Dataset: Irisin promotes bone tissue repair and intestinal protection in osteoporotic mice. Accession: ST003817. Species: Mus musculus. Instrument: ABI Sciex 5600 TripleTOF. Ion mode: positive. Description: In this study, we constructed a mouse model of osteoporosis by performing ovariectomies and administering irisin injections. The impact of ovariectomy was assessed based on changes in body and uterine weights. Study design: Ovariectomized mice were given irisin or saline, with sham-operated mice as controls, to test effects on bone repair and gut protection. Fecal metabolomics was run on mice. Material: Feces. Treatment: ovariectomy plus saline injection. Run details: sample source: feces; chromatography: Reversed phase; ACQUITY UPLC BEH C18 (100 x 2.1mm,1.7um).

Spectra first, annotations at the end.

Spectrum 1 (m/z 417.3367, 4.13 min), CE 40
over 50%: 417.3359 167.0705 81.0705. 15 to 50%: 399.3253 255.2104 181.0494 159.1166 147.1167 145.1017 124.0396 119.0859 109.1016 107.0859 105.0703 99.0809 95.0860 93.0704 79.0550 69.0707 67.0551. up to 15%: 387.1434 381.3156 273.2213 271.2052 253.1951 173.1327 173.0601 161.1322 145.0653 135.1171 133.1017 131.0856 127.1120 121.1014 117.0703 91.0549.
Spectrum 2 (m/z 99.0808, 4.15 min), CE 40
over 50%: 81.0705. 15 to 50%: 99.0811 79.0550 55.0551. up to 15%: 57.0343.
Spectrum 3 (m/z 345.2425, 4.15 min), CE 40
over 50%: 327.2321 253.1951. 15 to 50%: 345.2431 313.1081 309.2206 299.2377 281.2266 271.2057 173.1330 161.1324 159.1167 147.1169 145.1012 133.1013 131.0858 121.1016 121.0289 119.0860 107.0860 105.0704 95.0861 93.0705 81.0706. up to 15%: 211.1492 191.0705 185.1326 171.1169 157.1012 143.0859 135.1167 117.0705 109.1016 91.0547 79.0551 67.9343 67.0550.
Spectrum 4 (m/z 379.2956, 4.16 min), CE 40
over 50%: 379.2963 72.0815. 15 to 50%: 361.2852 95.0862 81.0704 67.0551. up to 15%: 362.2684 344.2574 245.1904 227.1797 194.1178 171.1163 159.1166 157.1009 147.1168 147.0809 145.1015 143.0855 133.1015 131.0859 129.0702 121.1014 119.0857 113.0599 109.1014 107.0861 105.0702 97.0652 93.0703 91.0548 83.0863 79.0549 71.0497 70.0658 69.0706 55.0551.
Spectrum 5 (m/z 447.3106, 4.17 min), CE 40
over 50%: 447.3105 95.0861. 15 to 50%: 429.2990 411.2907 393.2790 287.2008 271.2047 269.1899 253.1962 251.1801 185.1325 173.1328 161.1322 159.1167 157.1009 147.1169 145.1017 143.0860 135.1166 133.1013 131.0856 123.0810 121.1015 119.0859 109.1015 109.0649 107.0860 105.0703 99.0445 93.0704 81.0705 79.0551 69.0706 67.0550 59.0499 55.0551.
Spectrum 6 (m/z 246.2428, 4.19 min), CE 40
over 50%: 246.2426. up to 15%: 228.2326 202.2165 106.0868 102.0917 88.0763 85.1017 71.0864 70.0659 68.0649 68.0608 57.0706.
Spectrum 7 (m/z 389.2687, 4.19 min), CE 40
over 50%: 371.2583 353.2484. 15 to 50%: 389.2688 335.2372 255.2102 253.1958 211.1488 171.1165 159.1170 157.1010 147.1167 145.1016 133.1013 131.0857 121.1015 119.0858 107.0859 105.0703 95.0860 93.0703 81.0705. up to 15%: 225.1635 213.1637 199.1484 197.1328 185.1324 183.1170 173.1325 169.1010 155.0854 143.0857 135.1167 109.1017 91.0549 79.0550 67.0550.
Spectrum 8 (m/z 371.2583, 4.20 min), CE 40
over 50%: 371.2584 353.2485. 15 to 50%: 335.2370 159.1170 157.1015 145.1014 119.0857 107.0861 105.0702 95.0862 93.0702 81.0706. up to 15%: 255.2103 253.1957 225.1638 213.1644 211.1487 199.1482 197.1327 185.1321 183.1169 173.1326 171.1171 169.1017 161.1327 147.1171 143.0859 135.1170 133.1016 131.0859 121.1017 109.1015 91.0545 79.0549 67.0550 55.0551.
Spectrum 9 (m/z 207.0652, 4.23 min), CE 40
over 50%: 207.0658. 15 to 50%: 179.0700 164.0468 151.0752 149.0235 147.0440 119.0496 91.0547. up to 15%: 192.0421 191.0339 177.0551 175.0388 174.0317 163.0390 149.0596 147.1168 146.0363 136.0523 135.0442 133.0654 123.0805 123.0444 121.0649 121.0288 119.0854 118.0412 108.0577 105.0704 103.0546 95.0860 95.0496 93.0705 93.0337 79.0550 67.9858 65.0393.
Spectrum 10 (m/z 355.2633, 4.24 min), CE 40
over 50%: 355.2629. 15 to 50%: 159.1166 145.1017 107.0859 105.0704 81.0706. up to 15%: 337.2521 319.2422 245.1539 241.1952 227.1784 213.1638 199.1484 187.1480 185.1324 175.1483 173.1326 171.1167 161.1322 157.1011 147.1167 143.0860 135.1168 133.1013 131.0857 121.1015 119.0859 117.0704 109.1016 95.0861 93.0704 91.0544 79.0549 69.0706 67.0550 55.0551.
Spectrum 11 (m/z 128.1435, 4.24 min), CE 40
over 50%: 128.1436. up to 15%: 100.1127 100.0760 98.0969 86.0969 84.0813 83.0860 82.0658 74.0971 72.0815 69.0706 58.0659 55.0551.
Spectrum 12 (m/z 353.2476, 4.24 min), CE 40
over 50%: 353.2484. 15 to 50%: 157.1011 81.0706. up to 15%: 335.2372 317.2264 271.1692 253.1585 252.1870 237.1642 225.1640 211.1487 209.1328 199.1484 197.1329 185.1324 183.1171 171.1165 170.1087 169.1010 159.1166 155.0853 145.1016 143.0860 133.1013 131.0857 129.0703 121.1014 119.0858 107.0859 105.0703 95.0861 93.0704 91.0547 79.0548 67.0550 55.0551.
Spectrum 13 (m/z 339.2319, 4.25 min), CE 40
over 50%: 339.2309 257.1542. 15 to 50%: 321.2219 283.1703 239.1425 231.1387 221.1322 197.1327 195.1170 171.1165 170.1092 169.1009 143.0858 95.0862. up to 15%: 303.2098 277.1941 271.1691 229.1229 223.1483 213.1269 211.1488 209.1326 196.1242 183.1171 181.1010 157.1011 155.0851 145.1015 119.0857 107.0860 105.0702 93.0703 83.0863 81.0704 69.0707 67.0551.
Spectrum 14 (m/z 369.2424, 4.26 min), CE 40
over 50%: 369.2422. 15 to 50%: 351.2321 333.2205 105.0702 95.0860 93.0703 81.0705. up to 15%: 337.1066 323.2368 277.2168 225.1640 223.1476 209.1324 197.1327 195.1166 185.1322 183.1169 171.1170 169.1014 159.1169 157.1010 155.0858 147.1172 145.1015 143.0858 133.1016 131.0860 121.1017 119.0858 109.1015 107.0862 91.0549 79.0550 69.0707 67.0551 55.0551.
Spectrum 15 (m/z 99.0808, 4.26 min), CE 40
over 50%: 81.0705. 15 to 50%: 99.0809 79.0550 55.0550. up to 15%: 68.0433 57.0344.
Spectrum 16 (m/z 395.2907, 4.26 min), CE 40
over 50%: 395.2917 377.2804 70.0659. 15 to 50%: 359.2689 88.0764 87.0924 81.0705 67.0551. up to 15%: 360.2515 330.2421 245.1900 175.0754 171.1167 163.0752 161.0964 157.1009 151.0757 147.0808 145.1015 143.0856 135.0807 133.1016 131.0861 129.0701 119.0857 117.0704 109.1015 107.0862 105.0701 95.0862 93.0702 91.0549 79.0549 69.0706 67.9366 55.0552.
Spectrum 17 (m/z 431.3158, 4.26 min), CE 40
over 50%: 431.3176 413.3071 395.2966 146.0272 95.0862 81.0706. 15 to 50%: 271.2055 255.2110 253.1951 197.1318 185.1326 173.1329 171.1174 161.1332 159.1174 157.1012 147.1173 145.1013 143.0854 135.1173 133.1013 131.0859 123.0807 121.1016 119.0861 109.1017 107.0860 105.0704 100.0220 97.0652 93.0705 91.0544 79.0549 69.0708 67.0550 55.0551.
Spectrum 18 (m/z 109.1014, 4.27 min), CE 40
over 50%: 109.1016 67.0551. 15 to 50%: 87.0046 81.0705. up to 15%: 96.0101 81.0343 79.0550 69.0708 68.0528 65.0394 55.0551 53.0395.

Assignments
1 (417.3367): Ion formula C27H45O3+; adduct and structure open. Likely class: Steroids and steroid derivatives.
Fragment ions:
m/z 67.0551 C5H7+
m/z 69.0707 C5H9+
m/z 79.0550 C6H7+
m/z 81.0705 C6H9+
m/z 91.0549 C7H7+
m/z 93.0704 C7H9+
m/z 95.0860 C7H11+
m/z 99.0809 C6H11O+
m/z 105.0703 C8H9+
m/z 107.0859 C8H11+
m/z 109.1016 C8H13+
m/z 117.0703 C9H9+
m/z 119.0859 C9H11+
m/z 121.1014 C9H13+
m/z 127.1120 C8H15O+
m/z 131.0856 C10H11+
m/z 133.1017 C10H13+
m/z 135.1171 C10H15+
m/z 145.0653 C10H9O+
m/z 145.1017 C11H13+
m/z 147.1167 C11H15+
m/z 159.1166 C12H15+
m/z 161.1322 C12H17+
m/z 167.0705 C9H11O3+
m/z 173.0601 C11H9O2+
m/z 173.1327 C13H17+
m/z 273.2213 C19H29O+
m/z 381.3156 C27H41O+ (loss of 2 H2O)
m/z 417.3359 precursor
2 (99.0808): Ion formula C6H11O+; adduct and structure open.
Fragment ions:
m/z 55.0551 C4H7+ (loss of C2H4O)
m/z 57.0343 C3H5O+ (loss of C3H6)
m/z 81.0705 C6H9+ (loss of H2O)
m/z 99.0811 precursor
3 (345.2425): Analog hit: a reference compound | CC1(C(=O)O)CCCC2(C)C1CCC13CC(CCC21)C1(CO)OC31 | [M+H-H2O]+ | delta +28.0313 | +C2H4. That gives C22H33O3+. The formula is firmer than the structure.
Fragment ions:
m/z 79.0551 C6H7+
m/z 81.0706 C6H9+
m/z 91.0547 C7H7+
m/z 93.0705 C7H9+
m/z 95.0861 C7H11+
m/z 105.0704 C8H9+
m/z 107.0860 C8H11+
m/z 109.1016 C8H13+
m/z 117.0705 C9H9+
m/z 119.0860 C9H11+
m/z 121.1016 C9H13+
m/z 131.0858 C10H11+
m/z 133.1013 C10H13+
m/z 135.1167 C10H15+
m/z 143.0859 C11H11+
m/z 145.1012 C11H13+
m/z 147.1169 C11H15+
m/z 157.1012 C12H13+
m/z 159.1167 C12H15+
m/z 161.1324 C12H17+
m/z 171.1169 C13H15+
m/z 173.1330 C13H17+
m/z 185.1326 C14H17+
m/z 211.1492 C16H19+
m/z 253.1951 C19H25+ (loss of C3H8O3)
m/z 271.2057 C19H27O+ (loss of C3H6O2)
m/z 281.2266 C21H29+ (loss of CH2O2 + H2O)
m/z 299.2377 C21H31O+ (loss of CH2O2)
m/z 327.2321 C22H31O2+ (loss of H2O)
m/z 345.2431 precursor
4 (379.2956): Ion formula C22H39N2O3+; adduct and structure open.
Fragment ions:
m/z 55.0551 C4H7+
m/z 67.0551 C5H7+
m/z 69.0706 C5H9+
m/z 70.0658 C4H8N+
m/z 71.0497 C4H7O+
m/z 72.0815 C4H10N+
m/z 79.0549 C6H7+
m/z 81.0704 C6H9+
m/z 83.0863 C6H11+
m/z 91.0548 C7H7+
m/z 93.0703 C7H9+
m/z 95.0862 C7H11+
m/z 97.0652 C6H9O+
m/z 105.0702 C8H9+
m/z 107.0861 C8H11+
m/z 109.1014 C8H13+
m/z 113.0599 C6H9O2+
m/z 119.0857 C9H11+
m/z 121.1014 C9H13+
m/z 129.0702 C10H9+
m/z 131.0859 C10H11+
m/z 133.1015 C10H13+
m/z 143.0855 C11H11+
m/z 145.1015 C11H13+
m/z 147.0809 C10H11O+
m/z 147.1168 C11H15+
m/z 157.1009 C12H13+
m/z 159.1166 C12H15+
m/z 194.1178 C11H16NO2+
m/z 245.1904 C17H25O+
m/z 361.2852 C22H37N2O2+ (loss of H2O)
m/z 379.2963 precursor
5 (447.3106): Ion formula C27H43O5+; adduct and structure open. Likely class: Steroids and steroid derivatives.
Fragment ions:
m/z 55.0551 C4H7+
m/z 59.0499 C3H7O+
m/z 67.0550 C5H7+
m/z 69.0706 C5H9+
m/z 79.0551 C6H7+
m/z 81.0705 C6H9+
m/z 93.0704 C7H9+
m/z 95.0861 C7H11+
m/z 99.0445 C5H7O2+
m/z 105.0703 C8H9+
m/z 107.0860 C8H11+
m/z 109.0649 C7H9O+
m/z 109.1015 C8H13+
m/z 119.0859 C9H11+
m/z 121.1015 C9H13+
m/z 123.0810 C8H11O+
m/z 131.0856 C10H11+
m/z 133.1013 C10H13+
m/z 135.1166 C10H15+
m/z 143.0860 C11H11+
m/z 145.1017 C11H13+
m/z 147.1169 C11H15+
m/z 157.1009 C12H13+
m/z 159.1167 C12H15+
m/z 161.1322 C12H17+
m/z 173.1328 C13H17+
m/z 185.1325 C14H17+
m/z 253.1962 C19H25+
m/z 269.1899 C19H25O+
m/z 287.2008 C19H27O2+
m/z 393.2790 C27H37O2+ (loss of 3 H2O)
m/z 411.2907 C27H39O3+ (loss of 2 H2O)
m/z 447.3105 precursor
6 (246.2428): Ion formula C14H32NO2+; adduct and structure open.
Fragment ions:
m/z 57.0706 C4H9+
m/z 71.0864 C5H11+
m/z 85.1017 C6H13+
m/z 202.2165 C12H28NO+ (loss of C2H4O)
m/z 228.2326 C14H30NO+ (loss of H2O)
m/z 246.2426 precursor
7 (389.2687): Ion formula C24H37O4+; adduct and structure open. Likely class: Steroids and steroid derivatives. Estimated probability 1.00.
Fragment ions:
m/z 67.0550 C5H7+
m/z 79.0550 C6H7+
m/z 81.0705 C6H9+
m/z 91.0549 C7H7+
m/z 93.0703 C7H9+
m/z 95.0860 C7H11+
m/z 105.0703 C8H9+
m/z 107.0859 C8H11+
m/z 109.1017 C8H13+
m/z 119.0858 C9H11+
m/z 121.1015 C9H13+
m/z 131.0857 C10H11+
m/z 133.1013 C10H13+
m/z 135.1167 C10H15+
m/z 143.0857 C11H11+
m/z 145.1016 C11H13+
m/z 147.1167 C11H15+
m/z 155.0854 C12H11+
m/z 157.1010 C12H13+
m/z 159.1170 C12H15+
m/z 169.1010 C13H13+
m/z 173.1325 C13H17+
m/z 183.1170 C14H15+
m/z 185.1324 C14H17+
m/z 197.1328 C15H17+
m/z 199.1484 C15H19+
m/z 211.1488 C16H19+
m/z 213.1637 C16H21+
m/z 253.1958 C19H25+
m/z 335.2372 C24H31O+ (loss of 3 H2O)
m/z 353.2484 C24H33O2+ (loss of 2 H2O)
m/z 371.2583 C24H35O3+ (loss of H2O)
m/z 389.2688 precursor
8 (371.2583): Ion formula C24H35O3+; adduct and structure open. Likely class: Steroids and steroid derivatives. Estimated probability 1.00.
Fragment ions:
m/z 55.0551 C4H7+
m/z 67.0550 C5H7+
m/z 79.0549 C6H7+
m/z 81.0706 C6H9+
m/z 91.0545 C7H7+
m/z 93.0702 C7H9+
m/z 95.0862 C7H11+
m/z 105.0702 C8H9+
m/z 107.0861 C8H11+
m/z 109.1015 C8H13+
m/z 119.0857 C9H11+
m/z 121.1017 C9H13+
m/z 131.0859 C10H11+
m/z 133.1016 C10H13+
m/z 135.1170 C10H15+
m/z 143.0859 C11H11+
m/z 145.1014 C11H13+
m/z 147.1171 C11H15+
m/z 157.1015 C12H13+
m/z 159.1170 C12H15+
m/z 161.1327 C12H17+
m/z 169.1017 C13H13+
m/z 171.1171 C13H15+
m/z 173.1326 C13H17+
m/z 183.1169 C14H15+
m/z 197.1327 C15H17+
m/z 199.1482 C15H19+
m/z 211.1487 C16H19+
m/z 213.1644 C16H21+
m/z 225.1638 C17H21+
m/z 253.1957 C19H25+
m/z 335.2370 C24H31O+ (loss of 2 H2O)
m/z 353.2485 C24H33O2+ (loss of H2O)
m/z 371.2584 precursor
9 (207.0652): C11H11O4+; most likely C11H10O4 as [M+H]+. No structure assigned.
Fragment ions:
m/z 65.0393 C5H5+
m/z 79.0550 C6H7+
m/z 91.0547 C7H7+
m/z 93.0337 C6H5O+
m/z 93.0705 C7H9+
m/z 95.0496 C6H7O+
m/z 103.0546 C8H7+
m/z 105.0704 C8H9+
m/z 119.0496 C8H7O+ (loss of C3H4O3)
m/z 119.0854 C9H11+ (loss of C2O4)
m/z 121.0288 C7H5O2+ (loss of C4H6O2)
m/z 121.0649 C8H9O+ (loss of C3H2O3)
m/z 123.0444 C7H7O2+ (loss of C4H4O2)
m/z 123.0805 C8H11O+ (loss of C3O3)
m/z 133.0654 C9H9O+ (loss of C2H2O3)
m/z 135.0442 C8H7O2+ (loss of C3H4O2)
m/z 136.0523 C8H8O2+•
m/z 146.0363 C9H6O2+•
m/z 147.0440 C9H7O2+ (loss of C2H4O2)
m/z 149.0235 C8H5O3+ (loss of C3H6O)
m/z 149.0596 C9H9O2+ (loss of C2H2O2)
m/z 151.0752 C9H11O2+ (loss of C2O2)
m/z 163.0390 C9H7O3+ (loss of C2H4O)
m/z 164.0468 C9H8O3+•
m/z 174.0317 C10H6O3+•
m/z 175.0388 C10H7O3+ (loss of CH4O)
m/z 177.0551 C10H9O3+ (loss of CH2O)
m/z 179.0700 C10H11O3+ (loss of CO)
m/z 191.0339 C10H7O4+ (loss of CH4)
m/z 192.0421 C10H8O4+•
m/z 207.0658 precursor
10 (355.2633): Ion formula C24H35O2+; adduct and structure open. Likely class: Steroids and steroid derivatives.
Fragment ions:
m/z 55.0551 C4H7+
m/z 67.0550 C5H7+
m/z 69.0706 C5H9+
m/z 79.0549 C6H7+
m/z 81.0706 C6H9+
m/z 91.0544 C7H7+
m/z 93.0704 C7H9+
m/z 95.0861 C7H11+
m/z 105.0704 C8H9+
m/z 107.0859 C8H11+
m/z 109.1016 C8H13+
m/z 117.0704 C9H9+
m/z 119.0859 C9H11+
m/z 121.1015 C9H13+
m/z 131.0857 C10H11+
m/z 133.1013 C10H13+
m/z 135.1168 C10H15+
m/z 143.0860 C11H11+
m/z 145.1017 C11H13+
m/z 147.1167 C11H15+
m/z 157.1011 C12H13+
m/z 159.1166 C12H15+
m/z 161.1322 C12H17+
m/z 171.1167 C13H15+
m/z 173.1326 C13H17+
m/z 175.1483 C13H19+
m/z 185.1324 C14H17+
m/z 187.1480 C14H19+
m/z 199.1484 C15H19+
m/z 213.1638 C16H21+
m/z 241.1952 C18H25+
m/z 245.1539 C16H21O2+
m/z 319.2422 C24H31+ (loss of 2 H2O)
m/z 355.2629 precursor
Structure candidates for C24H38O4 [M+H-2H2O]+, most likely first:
0.33 Apocholic acid, CC(CCC(=O)O)C1CCC2=C3CCC4CC(O)CCC4(C)C3CC(O)C21C
0.11 CC(CCC(=O)O)C1CCC2C3C(O)CC4CCC=CC4(C)C3CC(O)C12C
0.56 other
11 (128.1435): C8H18N+; most likely C8H17N as [M+H]+. No structure assigned. Estimated probability 0.81.
Fragment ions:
m/z 55.0551 C4H7+ (loss of C4H11N)
m/z 58.0659 C3H8N+ (loss of C5H10)
m/z 69.0706 C5H9+ (loss of C3H9N)
m/z 72.0815 C4H10N+ (loss of C4H8)
m/z 74.0971 C4H12N+ (loss of C4H6)
m/z 83.0860 C6H11+ (loss of C2H7N)
m/z 84.0813 C5H10N+ (loss of C3H8)
m/z 86.0969 C5H12N+ (loss of C3H6)
m/z 98.0969 C6H12N+ (loss of C2H6)
m/z 100.1127 C6H14N+ (loss of C2H4)
m/z 128.1436 precursor
Structure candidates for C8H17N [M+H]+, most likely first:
0.14 N-ethylhex-2-en-1-amine, CCCC=CCNCC
0.05 N-Ethyl-hexahydro-1H-azepine, CCN1CCCCCC1
0.03 N-Ethylcyclohexylamine, CCNC1CCCCC1
0.78 other
12 (353.2476): Ion formula C24H33O2+; adduct and structure open. Likely class: Steroids and steroid derivatives.
Fragment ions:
m/z 55.0551 C4H7+
m/z 67.0550 C5H7+
m/z 79.0548 C6H7+
m/z 81.0706 C6H9+
m/z 91.0547 C7H7+
m/z 93.0704 C7H9+
m/z 95.0861 C7H11+
m/z 105.0703 C8H9+
m/z 107.0859 C8H11+
m/z 119.0858 C9H11+
m/z 121.1014 C9H13+
m/z 129.0703 C10H9+
m/z 131.0857 C10H11+
m/z 133.1013 C10H13+
m/z 143.0860 C11H11+
m/z 145.1016 C11H13+
m/z 155.0853 C12H11+
m/z 157.1011 C12H13+
m/z 159.1166 C12H15+
m/z 169.1010 C13H13+
m/z 170.1087 C13H14+•
m/z 183.1171 C14H15+
m/z 185.1324 C14H17+
m/z 197.1329 C15H17+
m/z 199.1484 C15H19+
m/z 209.1328 C16H17+
m/z 211.1487 C16H19+
m/z 225.1640 C17H21+
m/z 237.1642 C18H21+
m/z 252.1870 C19H24+•
m/z 253.1585 C18H21O+
m/z 271.1692 C18H23O2+ (loss of C6H10)
m/z 317.2264 C24H29+ (loss of 2 H2O)
m/z 335.2372 C24H31O+ (loss of H2O)
m/z 353.2484 precursor
13 (339.2319): Unknown.
14 (369.2424): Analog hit: cholic acid | CC(CCC(=O)O)C1CCC2C3C(O)CC4CC(O)CCC4(C)C3CC(O)C12C | [M+H-2H2O]+ | delta -4.0313 | -H4. That gives C24H33O3+. The formula is firmer than the structure.
Fragment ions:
m/z 55.0551 C4H7+
m/z 67.0551 C5H7+
m/z 69.0707 C5H9+
m/z 79.0550 C6H7+
m/z 81.0705 C6H9+
m/z 91.0549 C7H7+
m/z 93.0703 C7H9+
m/z 95.0860 C7H11+
m/z 105.0702 C8H9+
m/z 107.0862 C8H11+
m/z 109.1015 C8H13+
m/z 119.0858 C9H11+
m/z 121.1017 C9H13+
m/z 131.0860 C10H11+
m/z 133.1016 C10H13+
m/z 143.0858 C11H11+
m/z 145.1015 C11H13+
m/z 147.1172 C11H15+
m/z 155.0858 C12H11+
m/z 157.1010 C12H13+
m/z 159.1169 C12H15+
m/z 169.1014 C13H13+
m/z 171.1170 C13H15+
m/z 183.1169 C14H15+
m/z 195.1166 C15H15+
m/z 197.1327 C15H17+
m/z 209.1324 C16H17+
m/z 225.1640 C17H21+
m/z 369.2422 precursor
15 (99.0808): Ion formula C6H11O+; adduct and structure open.
Fragment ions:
m/z 55.0550 C4H7+ (loss of C2H4O)
m/z 57.0344 C3H5O+ (loss of C3H6)
m/z 81.0705 C6H9+ (loss of H2O)
m/z 99.0809 precursor
16 (395.2907): Ion formula C22H39N2O4+; adduct and structure open.
Fragment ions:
m/z 55.0552 C4H7+
m/z 67.0551 C5H7+
m/z 69.0706 C5H9+
m/z 70.0659 C4H8N+
m/z 79.0549 C6H7+
m/z 81.0705 C6H9+
m/z 87.0924 C4H11N2+
m/z 88.0764 C4H10NO+
m/z 91.0549 C7H7+
m/z 93.0702 C7H9+
m/z 95.0862 C7H11+
m/z 105.0701 C8H9+
m/z 107.0862 C8H11+
m/z 109.1015 C8H13+
m/z 117.0704 C9H9+
m/z 119.0857 C9H11+
m/z 129.0701 C10H9+
m/z 131.0861 C10H11+
m/z 133.1016 C10H13+
m/z 135.0807 C9H11O+
m/z 143.0856 C11H11+
m/z 145.1015 C11H13+
m/z 147.0808 C10H11O+
m/z 151.0757 C9H11O2+
m/z 157.1009 C12H13+
m/z 161.0964 C11H13O+
m/z 163.0752 C10H11O2+
m/z 171.1167 C13H15+
m/z 175.0754 C11H11O2+
m/z 245.1900 C17H25O+
m/z 377.2804 C22H37N2O3+ (loss of H2O)
m/z 395.2917 precursor
17 (431.3158): Ion formula C27H43O4+; adduct and structure open.
Fragment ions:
m/z 55.0551 C4H7+
m/z 67.0550 C5H7+
m/z 69.0708 C5H9+
m/z 79.0549 C6H7+
m/z 81.0706 C6H9+
m/z 91.0544 C7H7+
m/z 93.0705 C7H9+
m/z 95.0862 C7H11+
m/z 97.0652 C6H9O+
m/z 105.0704 C8H9+
m/z 107.0860 C8H11+
m/z 109.1017 C8H13+
m/z 119.0861 C9H11+
m/z 121.1016 C9H13+
m/z 123.0807 C8H11O+
m/z 131.0859 C10H11+
m/z 133.1013 C10H13+
m/z 135.1173 C10H15+
m/z 143.0854 C11H11+
m/z 145.1013 C11H13+
m/z 147.1173 C11H15+
m/z 157.1012 C12H13+
m/z 159.1174 C12H15+
m/z 161.1332 C12H17+
m/z 171.1174 C13H15+
m/z 173.1329 C13H17+
m/z 185.1326 C14H17+
m/z 253.1951 C19H25+
m/z 255.2110 C19H27+
m/z 271.2055 C19H27O+
m/z 395.2966 C27H39O2+ (loss of 2 H2O)
m/z 413.3071 C27H41O3+ (loss of H2O)
m/z 431.3176 precursor
18 (109.1014): Ion formula C8H13+; adduct and structure open. Estimated probability 1.00.
Fragment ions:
m/z 53.0395 C4H5+ (loss of C4H8)
m/z 55.0551 C4H7+ (loss of C4H6)
m/z 65.0394 C5H5+ (loss of C3H8)
m/z 67.0551 C5H7+ (loss of C3H6)
m/z 69.0708 C5H9+ (loss of C3H4)
m/z 79.0550 C6H7+ (loss of C2H6)
m/z 81.0705 C6H9+ (loss of C2H4)
m/z 109.1016 precursor
